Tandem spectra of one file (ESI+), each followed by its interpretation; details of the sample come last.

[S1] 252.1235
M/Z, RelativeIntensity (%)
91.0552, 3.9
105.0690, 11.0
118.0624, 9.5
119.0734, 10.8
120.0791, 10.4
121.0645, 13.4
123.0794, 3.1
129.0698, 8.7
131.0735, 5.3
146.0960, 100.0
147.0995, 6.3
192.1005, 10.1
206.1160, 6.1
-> C13H18NO4+; most likely C13H17NO4 as [M+H]+. No structure assigned. Confidence 1.00. Observed at 149 s.
Fragment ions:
105.0690 C8H9+
129.0698 C10H9+
146.0960 C10H12N+
192.1005 C11H14NO2+ (loss of C2H4O2)
206.1160 C12H16NO2+ (loss of CH2O2)
Possible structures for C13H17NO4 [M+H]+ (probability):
1-methyl hydrogen 3-phenyl-2(s),2'(s)-iminodipropionate, COC(=O)C(Cc1ccccc1)NC(C)C(=O)O 24%
other 76%

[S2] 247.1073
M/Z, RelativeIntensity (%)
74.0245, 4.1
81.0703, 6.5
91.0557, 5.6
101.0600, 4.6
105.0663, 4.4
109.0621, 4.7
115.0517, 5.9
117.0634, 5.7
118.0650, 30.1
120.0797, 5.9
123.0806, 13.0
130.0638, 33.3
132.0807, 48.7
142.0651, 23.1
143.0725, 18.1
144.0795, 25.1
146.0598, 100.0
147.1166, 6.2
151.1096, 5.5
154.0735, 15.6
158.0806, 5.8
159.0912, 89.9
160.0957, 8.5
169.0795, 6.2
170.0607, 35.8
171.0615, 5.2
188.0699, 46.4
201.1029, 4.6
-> Putatively N-Acetyltryptophan (C13H14N2O3, [M+H]+): c1cccc2[nH]cc(CC(N=C(C)O)C(=O)O)c12. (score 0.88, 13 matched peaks). Observed at 174 s.
Fragment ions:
74.0245 C2H4NO2+
118.0650 C8H8N+ (*c1c[nH]c2ccccc12)
130.0638 C9H8N+ indolylmethyl (quinolinium)
132.0807 C9H10N+ (*Cc1c[nH]c2ccccc12)
142.0651 C10H8N+
144.0795 C10H10N+
146.0598 C9H8NO+
158.0806 C7H12NO3+ (loss of C6H3N)
159.0912 C10H11N2+ tryptophan immonium
170.0607 C11H8NO+ (loss of C2H7NO2)
188.0699 C11H10NO2+ (*C(Cc1c[nH]c2ccccc12)C(=O)O)
201.1029 C12H13N2O+ (loss of CH2O2)

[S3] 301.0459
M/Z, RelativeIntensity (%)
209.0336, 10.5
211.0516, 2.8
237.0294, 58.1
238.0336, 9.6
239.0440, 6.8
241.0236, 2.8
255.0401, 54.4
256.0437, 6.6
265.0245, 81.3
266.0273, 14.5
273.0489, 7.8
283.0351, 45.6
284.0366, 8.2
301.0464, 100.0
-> C14H9N2O6+; most likely C14H8N2O6 as [M+H]+. No structure assigned. Confidence 0.99. Observed at 193 s.
Fragment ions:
239.0440 C13H7N2O3+ (loss of CH2O3)
255.0401 C13H7N2O4+ (loss of CH2O2)
273.0489 C13H9N2O5+ (loss of CO)
301.0464 C14H9N2O6+ (precursor)
Possible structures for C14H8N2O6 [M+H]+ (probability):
Cinnabarinic acid, Nc1c(C(=O)O)c2nc3c(C(=O)O)cccc3oc-2cc1=O 30%
4,9-dihydroxyphenazine-1,6-dicarboxylic acid, O=C(O)c1ccc(O)c2nc3c(C(=O)O)ccc(O)c3nc12 15%
O=C(O)c1c[nH]c2c3c(ccc2c1=O)C(=O)C(C(=O)O)C=N3 9%
1,4-dihydroxyphenazine-2,3-dicarboxylic acid, O=C(O)c1c(C(=O)O)c(O)c2nc3ccccc3nc2c1O 7%
O=C(O)c1c[nH]c2c(ccc3[nH]cc(C(=O)O)c(=O)c32)c1=O 6%
other 33%

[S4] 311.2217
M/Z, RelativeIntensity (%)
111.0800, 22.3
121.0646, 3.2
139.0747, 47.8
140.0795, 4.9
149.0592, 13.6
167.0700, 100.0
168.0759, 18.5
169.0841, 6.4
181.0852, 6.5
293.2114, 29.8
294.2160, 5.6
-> The ion is C18H31O4+. Confidence 1.00. Observed at 258 s.
Fragment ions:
111.0800 C7H11O+
139.0747 C8H11O2+
149.0592 C9H9O2+
167.0700 C9H11O3+
293.2114 C18H29O3+ (loss of H2O)

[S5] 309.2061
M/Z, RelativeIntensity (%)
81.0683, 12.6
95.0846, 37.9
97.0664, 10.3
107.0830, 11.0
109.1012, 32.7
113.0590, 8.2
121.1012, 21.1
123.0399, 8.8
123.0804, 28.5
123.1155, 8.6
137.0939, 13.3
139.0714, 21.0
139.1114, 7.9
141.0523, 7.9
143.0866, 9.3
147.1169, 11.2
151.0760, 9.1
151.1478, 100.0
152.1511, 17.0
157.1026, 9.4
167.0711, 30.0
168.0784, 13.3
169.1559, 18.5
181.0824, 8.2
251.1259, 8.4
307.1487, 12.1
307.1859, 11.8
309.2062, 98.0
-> The ion is C18H29O4+. Confidence 0.93. Observed at 262 s.
Fragment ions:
81.0683 C6H9+
95.0846 C7H11+
109.1012 C8H13+
113.0590 C6H9O2+
121.1012 C9H13+
123.1155 C9H15+
139.1114 C9H15O+
147.1169 C11H15+
151.0760 C9H11O2+
151.1478 C11H19+
167.0711 C9H11O3+
251.1259 C14H19O4+ (loss of C4H10)
309.2062 C18H29O4+ (precursor)
Possible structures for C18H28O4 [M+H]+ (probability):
C=C1CC(C)C(C)(OC(=O)CCOC(=O)C(=C)C)C(CC)C1 14%
C=CC(=O)OCC(C)OC(=O)C12CCC(CCC)(CC1)CC2 8%
CC(C)(OC(=O)C1(C(=O)O)CCCC1)C1CC2CCC1CC2 5%
CC(C)(C)C1(OC(=O)C2(C(=O)O)CCCC2)CC2CCC1C2 5%
other 68%

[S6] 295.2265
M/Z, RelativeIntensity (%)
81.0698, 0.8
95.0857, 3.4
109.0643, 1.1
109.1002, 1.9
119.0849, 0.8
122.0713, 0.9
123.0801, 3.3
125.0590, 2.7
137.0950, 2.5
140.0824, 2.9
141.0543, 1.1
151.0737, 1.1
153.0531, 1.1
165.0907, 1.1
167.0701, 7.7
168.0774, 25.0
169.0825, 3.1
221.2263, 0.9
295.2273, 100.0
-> C18H31O3+; most likely C18H30O3 as [M+H]+. No structure assigned. Confidence 0.99. Observed at 326 s.
Fragment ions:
95.0857 C7H11+
109.0643 C7H9O+
109.1002 C8H13+
125.0590 C7H9O2+
137.0950 C9H13O+
141.0543 C7H9O3+
151.0737 C9H11O2+
153.0531 C8H9O3+
165.0907 C10H13O2+
167.0701 C9H11O3+
295.2273 C18H31O3+ (precursor)

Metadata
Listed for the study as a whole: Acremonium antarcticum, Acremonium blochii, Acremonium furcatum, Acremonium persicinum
Mass spectrometer: impact HD
Preparation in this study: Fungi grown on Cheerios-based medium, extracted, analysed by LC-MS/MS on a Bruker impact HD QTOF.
Medium: Cheerios-based medium
Method: LC-MS/MS, Bruker impact HD
Dataset: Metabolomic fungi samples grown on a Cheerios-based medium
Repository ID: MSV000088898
